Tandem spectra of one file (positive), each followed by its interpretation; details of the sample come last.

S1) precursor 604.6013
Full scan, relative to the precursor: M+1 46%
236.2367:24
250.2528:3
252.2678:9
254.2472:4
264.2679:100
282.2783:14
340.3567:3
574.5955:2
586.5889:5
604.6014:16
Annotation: Composition C40H78NO2+; not identified further. Estimated probability 1.00. Retention time: 852 s. Energy setting: 25.
Peak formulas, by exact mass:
- 236.2367 = C16H30N+
- 252.2678 = C17H34N+
- 264.2679 = C18H34N+
- 604.6014 = precursor

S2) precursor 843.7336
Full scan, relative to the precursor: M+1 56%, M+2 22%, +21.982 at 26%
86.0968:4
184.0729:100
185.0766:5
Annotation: Composition C49H100N2O6P+; not identified further. Estimated probability 0.99. Retention time: 856 s. Energy setting: 25.
Peak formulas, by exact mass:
- 86.0968 = C5H12N+
- 184.0729 = C5H15NO4P+

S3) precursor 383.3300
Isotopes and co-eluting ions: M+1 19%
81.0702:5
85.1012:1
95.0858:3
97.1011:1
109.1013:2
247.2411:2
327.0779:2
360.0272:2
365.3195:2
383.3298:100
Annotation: Composition C27H43O+; not identified further. Estimated probability 0.94. Retention time: 860 s. Energy setting: 25.
Possible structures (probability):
- 3,5-cholestadien-7-one, CC(C)CCCC(C)C1CCC2C3C(=O)C=C4C=CCCC4(C)C3CCC12C as [M+H]+: 12%
- CC(C)CC=CC(C)C1CCC2C3CC=C4CC(O)C=CC4(C)C3CCC12C as [M+H]+ (in silico): 5%
- 7-Oxocholesterol, CC(C)CCCC(C)C1CCC2C3C(=O)C=C4CC(O)CCC4(C)C3CCC12C as [M+H-H2O]+: 4%
- not listed: 79%
Peak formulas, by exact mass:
- 81.0702 = C6H9+
- 85.1012 = C6H13+
- 95.0858 = C7H11+
- 97.1011 = C7H13+
- 109.1013 = C8H13+
- 365.3195 = C27H41+ (loss of H2O)
- 383.3298 = precursor

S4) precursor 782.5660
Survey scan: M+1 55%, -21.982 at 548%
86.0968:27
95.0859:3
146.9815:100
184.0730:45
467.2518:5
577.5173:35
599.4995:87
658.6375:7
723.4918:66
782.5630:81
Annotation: Lipid PC 34:1 (C42H82NO8P, [M+Na]+); chains and positions are not fixed. Estimated probability 0.96. Retention time: 861 s. Energy setting: 25.
Peak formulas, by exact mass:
- 86.0968 = C5H12N+
- 146.9815 = C2H5NaO4P+
- 577.5173 = C35H70NaO4+
- 599.4995 = C37H68NaO4+
- 723.4918 = C39H73NaO8P+ (loss of C3H9N)
- 782.5630 = precursor

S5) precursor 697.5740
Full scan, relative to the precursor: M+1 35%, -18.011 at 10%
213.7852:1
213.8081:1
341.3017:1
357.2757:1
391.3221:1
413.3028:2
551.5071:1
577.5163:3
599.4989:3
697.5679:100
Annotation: No annotation. Retention time: 862 s. Energy setting: 25.

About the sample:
Organism: Homo sapiens
Acquired on: ABI Sciex 6600 TripleTOF
Genotype: wild type
Material: Cultured cells
Strain: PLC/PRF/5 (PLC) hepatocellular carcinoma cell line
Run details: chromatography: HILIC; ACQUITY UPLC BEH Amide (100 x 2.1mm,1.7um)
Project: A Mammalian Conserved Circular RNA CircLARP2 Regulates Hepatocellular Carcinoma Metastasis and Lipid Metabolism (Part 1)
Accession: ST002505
